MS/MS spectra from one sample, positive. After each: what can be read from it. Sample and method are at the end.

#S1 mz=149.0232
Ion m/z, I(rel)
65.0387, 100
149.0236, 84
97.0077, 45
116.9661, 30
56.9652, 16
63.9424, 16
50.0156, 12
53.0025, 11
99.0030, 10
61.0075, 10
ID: The ion is C8H5O3+. Retention 331 s.
Peak formulas, by exact mass: m/z 50.0156 C4H2+•; m/z 53.0025 C3HO+ (loss of C5H4O2); m/z 65.0387 C5H5+ (loss of C3O3); m/z 149.0236 C8H5O3+ (precursor)

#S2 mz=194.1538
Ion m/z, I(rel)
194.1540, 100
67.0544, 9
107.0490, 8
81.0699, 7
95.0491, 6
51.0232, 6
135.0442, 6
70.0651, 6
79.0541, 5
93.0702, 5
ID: Ion formula probably C12H20NO+. Retention 331 s.
Peak formulas, by exact mass: m/z 51.0232 C4H3+; m/z 67.0544 C5H7+; m/z 70.0651 C4H8N+; m/z 79.0541 C6H7+; m/z 81.0699 C6H9+; m/z 93.0702 C7H9+; m/z 95.0491 C6H7O+ (loss of C6H13N); m/z 107.0490 C7H7O+ (loss of C5H13N); m/z 194.1540 C12H20NO+ (precursor)

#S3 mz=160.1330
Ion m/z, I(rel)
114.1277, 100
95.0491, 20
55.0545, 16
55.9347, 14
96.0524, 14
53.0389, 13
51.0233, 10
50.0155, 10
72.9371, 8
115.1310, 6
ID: The ion is C8H18NO2+. Likely class: Carboxylic acids and derivatives. Retention 334 s.
Peak formulas, by exact mass: m/z 50.0155 C4H2+•; m/z 51.0233 C4H3+; m/z 53.0389 C4H5+; m/z 55.0545 C4H7+; m/z 114.1277 C7H16N+ (loss of CH2O2)

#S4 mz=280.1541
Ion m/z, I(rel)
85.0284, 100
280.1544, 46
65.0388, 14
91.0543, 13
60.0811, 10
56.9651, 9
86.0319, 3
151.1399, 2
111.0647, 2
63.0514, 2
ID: The ion is C15H22NO4+. Likely class: Fatty Acyls. Retention 345 s.
Peak formulas, by exact mass: m/z 60.0811 C3H10N+; m/z 65.0388 C5H5+; m/z 85.0284 C4H5O2+; m/z 91.0543 C7H7+; m/z 280.1544 C15H22NO4+ (precursor)

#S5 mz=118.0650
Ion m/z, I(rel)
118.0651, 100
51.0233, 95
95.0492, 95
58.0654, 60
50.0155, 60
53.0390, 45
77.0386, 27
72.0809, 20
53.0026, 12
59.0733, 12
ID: The ion is C8H8N+. Retention 348 s.
Peak formulas, by exact mass: m/z 50.0155 C4H2+•; m/z 51.0233 C4H3+ (loss of C4H5N); m/z 53.0390 C4H5+ (loss of C4H3N); m/z 77.0386 C6H5+ (loss of C2H3N); m/z 118.0651 C8H8N+ (precursor)

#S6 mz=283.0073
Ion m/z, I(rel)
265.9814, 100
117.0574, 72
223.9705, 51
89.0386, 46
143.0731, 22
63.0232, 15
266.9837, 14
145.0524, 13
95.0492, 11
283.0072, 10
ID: Likely formula C11H11BrN2O2 ([M+H]+, ion C11H12BrN2O2+). Likely class: Indoles and derivatives. Retention 372 s.
Peak formulas, by exact mass: m/z 63.0232 C5H3+; m/z 89.0386 C7H5+; m/z 95.0492 C6H7O+; m/z 117.0574 C8H7N+•; m/z 143.0731 C10H9N+•; m/z 145.0524 C9H7NO+•; m/z 223.9705 C9H7BrNO+ (loss of C2H5NO); m/z 265.9814 C11H9BrNO2+ (loss of NH3); m/z 283.0072 C11H12BrN2O2+ (precursor)
Candidates for C11H11BrN2O2 [M+H]+, with the chance of each: 33% 2-amino-3-(6-bromo-1H-indol-3-yl)propanoic acid, NC(Cc1c[nH]c2cc(Br)ccc12)C(=O)O; 22% 5-Bromo-tryptophan, NC(Cc1c[nH]c2ccc(Br)cc12)C(=O)O; 45% other

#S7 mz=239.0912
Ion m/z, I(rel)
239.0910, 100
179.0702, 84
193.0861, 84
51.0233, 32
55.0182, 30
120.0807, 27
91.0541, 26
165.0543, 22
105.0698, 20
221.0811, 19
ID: Best formula C12H14O5 as [M+H]+; not identified further. Retention 384 s.
Peak formulas, by exact mass: m/z 51.0233 C4H3+; m/z 55.0182 C3H3O+; m/z 91.0541 C7H7+; m/z 105.0698 C8H9+; m/z 165.0543 C9H9O3+ (loss of C3H6O2); m/z 179.0702 C10H11O3+ (loss of C2H4O2); m/z 193.0861 C11H13O3+ (loss of CH2O2); m/z 221.0811 C12H13O4+ (loss of H2O); m/z 239.0910 C12H15O5+ (precursor)

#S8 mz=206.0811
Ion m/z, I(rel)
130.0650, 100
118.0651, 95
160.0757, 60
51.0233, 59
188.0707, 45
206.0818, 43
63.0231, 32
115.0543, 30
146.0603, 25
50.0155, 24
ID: C11H11NO3, [M+H]+: Indolelactic acid or an isomer (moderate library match). C(=O)(O)C(O)Cc1c[nH]c2ccccc12. (Organoheterocyclic compounds > Indoles and derivatives). Retention 388 s.
Peak formulas, by exact mass: m/z 115.0543 C9H7+ (loss of C2H5NO3); m/z 118.0651 C8H8N+ (loss of C3H4O3); m/z 130.0650 C9H8N+ (loss of C2H4O3); m/z 146.0603 C9H8NO+ (loss of C2H4O2); m/z 160.0757 C10H10NO+ (loss of CH2O2); m/z 188.0707 C11H10NO2+ (loss of H2O); m/z 206.0818 C11H12NO3+ (precursor)

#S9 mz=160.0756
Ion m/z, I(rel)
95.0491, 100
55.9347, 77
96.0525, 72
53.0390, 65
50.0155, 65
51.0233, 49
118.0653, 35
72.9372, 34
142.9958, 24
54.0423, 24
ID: The ion is C10H10NO+. May be an in-source fragment. Retention 390 s.
Peak formulas, by exact mass: m/z 50.0155 C4H2+•; m/z 51.0233 C4H3+; m/z 53.0390 C4H5+; m/z 95.0491 C6H7O+ (loss of C4H3N); m/z 118.0653 C8H8N+ (loss of C2H2O)

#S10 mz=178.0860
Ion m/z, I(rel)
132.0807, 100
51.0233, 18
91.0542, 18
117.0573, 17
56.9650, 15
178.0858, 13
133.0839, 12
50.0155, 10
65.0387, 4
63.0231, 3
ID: Likely formula C10H11NO2 ([M+H]+, ion C10H12NO2+). Retention 405 s.
Peak formulas, by exact mass: m/z 50.0155 C4H2+•; m/z 51.0233 C4H3+; m/z 91.0542 C7H7+ (loss of C3H5NO2); m/z 117.0573 C8H7N+•; m/z 132.0807 C9H10N+ (loss of CH2O2); m/z 178.0858 C10H12NO2+ (precursor)

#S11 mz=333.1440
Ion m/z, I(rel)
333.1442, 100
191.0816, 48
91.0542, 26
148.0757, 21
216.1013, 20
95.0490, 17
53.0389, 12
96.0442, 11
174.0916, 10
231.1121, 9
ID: The ion is C17H21N2O5+. Retention 430 s.
Peak formulas, by exact mass: m/z 53.0389 C4H5+; m/z 91.0542 C7H7+; m/z 95.0490 C6H7O+; m/z 96.0442 C5H6NO+; m/z 148.0757 C9H10NO+; m/z 174.0916 C11H12NO+; m/z 191.0816 C10H11N2O2+; m/z 216.1013 C13H14NO2+; m/z 231.1121 C13H15N2O2+; m/z 333.1442 C17H21N2O5+ (precursor)
Candidates for C17H20N2O5 [M+H]+, with the chance of each: 15% Cc1ccc2c(c1)N1C(=O)OCC1CCN(C(=O)CCC(=O)O)C2; 85% other

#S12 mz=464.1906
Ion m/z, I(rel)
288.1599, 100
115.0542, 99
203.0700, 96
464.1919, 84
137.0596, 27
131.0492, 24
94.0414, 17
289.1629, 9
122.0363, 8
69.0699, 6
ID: Likely formula C23H29NO9 ([M+H]+, ion C23H30NO9+). Likely class: Organooxygen compounds. Retention 446 s.
Peak formulas, by exact mass: m/z 69.0699 C5H9+; m/z 94.0414 C6H6O+•; m/z 115.0542 C9H7+; m/z 131.0492 C9H7O+; m/z 137.0596 C8H9O2+; m/z 203.0700 C12H11O3+; m/z 288.1599 C17H22NO3+; m/z 464.1919 C23H30NO9+ (precursor)
Candidates for C23H29NO9 [M+H]+, with the chance of each: 22% COc1cc(C=CC=CC(=O)N2CCCCC2)ccc1OC1OC(C(=O)O)C(O)C(O)C1O (in silico); 78% other

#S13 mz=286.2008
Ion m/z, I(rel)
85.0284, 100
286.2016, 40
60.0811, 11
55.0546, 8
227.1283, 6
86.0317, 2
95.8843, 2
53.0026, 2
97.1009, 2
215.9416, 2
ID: Fragments are those of a acylcarnitine. Mass fits CAR 8:1, C15H27NO4, as [M+H]+. Retention 448 s.
Peak formulas, by exact mass: m/z 55.0546 C4H7+; m/z 60.0811 C3H10N+; m/z 85.0284 C4H5O2+; m/z 227.1283 C12H19O4+ (loss of C3H9N); m/z 286.2016 C15H28NO4+ (precursor)

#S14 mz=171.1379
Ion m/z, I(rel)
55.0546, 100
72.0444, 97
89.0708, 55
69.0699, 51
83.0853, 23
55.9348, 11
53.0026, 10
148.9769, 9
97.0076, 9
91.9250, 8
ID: Likely formula C10H18O2 ([M+H]+, ion C10H19O2+). Retention 461 s.
Peak formulas, by exact mass: m/z 53.0026 C3HO+; m/z 55.0546 C4H7+; m/z 69.0699 C5H9+; m/z 83.0853 C6H11+ (loss of C4H8O2)
Candidates for C10H18O2 [M+H]+, with the chance of each: 6% non-8-enyl formate, C=CCCCCCCCOC=O; 6% 2,6-dimethylhept-5-enyl formate, CC(C)=CCCC(C)COC=O; 88% other

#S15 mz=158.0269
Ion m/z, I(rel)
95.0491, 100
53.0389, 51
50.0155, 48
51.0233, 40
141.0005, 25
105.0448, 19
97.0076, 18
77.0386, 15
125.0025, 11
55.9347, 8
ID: Formula C6H7NO2S, ion [M+H]+. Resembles Benzenesulfonamide (NS(=O)(=O)c1ccccc1) but not peak for peak; possibly an isomer. Retention 478 s.
Peak formulas, by exact mass: m/z 50.0155 C4H2+•; m/z 51.0233 C4H3+; m/z 53.0389 C4H5+; m/z 77.0386 C6H5+ (loss of H3NO2S); m/z 95.0491 C6H7O+ (loss of HNOS)

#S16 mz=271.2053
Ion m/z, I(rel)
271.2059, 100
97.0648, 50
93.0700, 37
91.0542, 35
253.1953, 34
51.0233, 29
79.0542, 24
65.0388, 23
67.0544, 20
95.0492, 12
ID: The ion is C19H27O+. Likely class: Steroids and steroid derivatives. Retention 499 s.
Peak formulas, by exact mass: m/z 51.0233 C4H3+; m/z 65.0388 C5H5+; m/z 67.0544 C5H7+; m/z 79.0542 C6H7+; m/z 91.0542 C7H7+; m/z 93.0700 C7H9+; m/z 95.0492 C6H7O+; m/z 97.0648 C6H9O+; m/z 253.1953 C19H25+ (loss of H2O); m/z 271.2059 C19H27O+ (precursor)

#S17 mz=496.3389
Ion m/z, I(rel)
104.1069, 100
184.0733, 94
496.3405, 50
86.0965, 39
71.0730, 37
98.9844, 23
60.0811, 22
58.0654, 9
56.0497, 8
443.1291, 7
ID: Level 3: LPC 16:0 | C24H50NO7P | [M+H]+. Retention 509 s.
Peak formulas, by exact mass: m/z 56.0497 C3H6N+; m/z 58.0654 C3H8N+; m/z 60.0811 C3H10N+; m/z 86.0965 C5H12N+; m/z 98.9844 H4O4P+; m/z 104.1069 C5H14NO+; m/z 184.0733 C5H15NO4P+; m/z 496.3405 C24H51NO7P+ (precursor)

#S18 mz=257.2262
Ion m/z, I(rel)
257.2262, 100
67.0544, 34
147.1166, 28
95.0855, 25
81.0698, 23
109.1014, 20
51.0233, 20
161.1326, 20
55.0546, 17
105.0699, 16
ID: The ion is C19H29+. Likely class: Steroids and steroid derivatives. Retention 528 s.
Peak formulas, by exact mass: m/z 51.0233 C4H3+; m/z 55.0546 C4H7+; m/z 67.0544 C5H7+; m/z 81.0698 C6H9+; m/z 95.0855 C7H11+; m/z 105.0699 C8H9+; m/z 109.1014 C8H13+; m/z 147.1166 C11H15+; m/z 161.1326 C12H17+ (loss of C7H12); m/z 257.2262 C19H29+ (precursor)
Candidates, with the chance of each: 20% Androstane-3,17-diol, CC12CCC3C(CCC4CC(O)CCC43C)C1CCC2O as [M+H-2H2O]+; 12% CC12C=CCC1C1CC=C3CCCCC3(C)C1CC2 as [M+H]+; 9% Androstenol, CC12C=CCC1C1CCC3CC(O)CCC3(C)C1CC2 as [M+H-H2O]+; 6% CC12CCCC=C1CCC1C2CCC2(C)C(O)CCC12 as [M+H-H2O]+; 5% CC12CCCC1C1C(O)C=C3CCCCC3(C)C1CC2 as [M+H-H2O]+; 48% other

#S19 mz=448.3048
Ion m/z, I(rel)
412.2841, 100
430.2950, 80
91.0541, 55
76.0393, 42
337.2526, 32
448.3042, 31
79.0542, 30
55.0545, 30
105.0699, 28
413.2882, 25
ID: The ion is C26H42NO5+. Likely class: Steroids and steroid derivatives. Retention 533 s.
Peak formulas, by exact mass: m/z 55.0545 C4H7+; m/z 76.0393 C2H6NO2+; m/z 79.0542 C6H7+; m/z 91.0541 C7H7+; m/z 105.0699 C8H9+; m/z 337.2526 C24H33O+; m/z 412.2841 C26H38NO3+ (loss of 2 H2O); m/z 430.2950 C26H40NO4+ (loss of H2O); m/z 448.3042 C26H42NO5+ (precursor)

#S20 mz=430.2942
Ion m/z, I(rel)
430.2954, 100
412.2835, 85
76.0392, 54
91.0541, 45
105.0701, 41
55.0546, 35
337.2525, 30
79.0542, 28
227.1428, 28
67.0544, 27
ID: The ion is C26H40NO4+. Likely class: Steroids and steroid derivatives. May be an in-source fragment of S19. Retention 534 s.
Peak formulas, by exact mass: m/z 55.0546 C4H7+; m/z 67.0544 C5H7+; m/z 76.0392 C2H6NO2+; m/z 79.0542 C6H7+; m/z 91.0541 C7H7+; m/z 105.0701 C8H9+; m/z 227.1428 C16H19O+; m/z 337.2525 C24H33O+ (loss of C2H7NO3); m/z 412.2835 C26H38NO3+ (loss of H2O); m/z 430.2954 C26H40NO4+ (precursor)

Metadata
Source: Homo sapiens
Acquired on: Q Exactive
Study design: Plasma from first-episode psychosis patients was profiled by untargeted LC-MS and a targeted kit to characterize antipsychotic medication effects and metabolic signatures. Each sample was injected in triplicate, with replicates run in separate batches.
Material: plasma
Clinical group: first episode psychosis
Data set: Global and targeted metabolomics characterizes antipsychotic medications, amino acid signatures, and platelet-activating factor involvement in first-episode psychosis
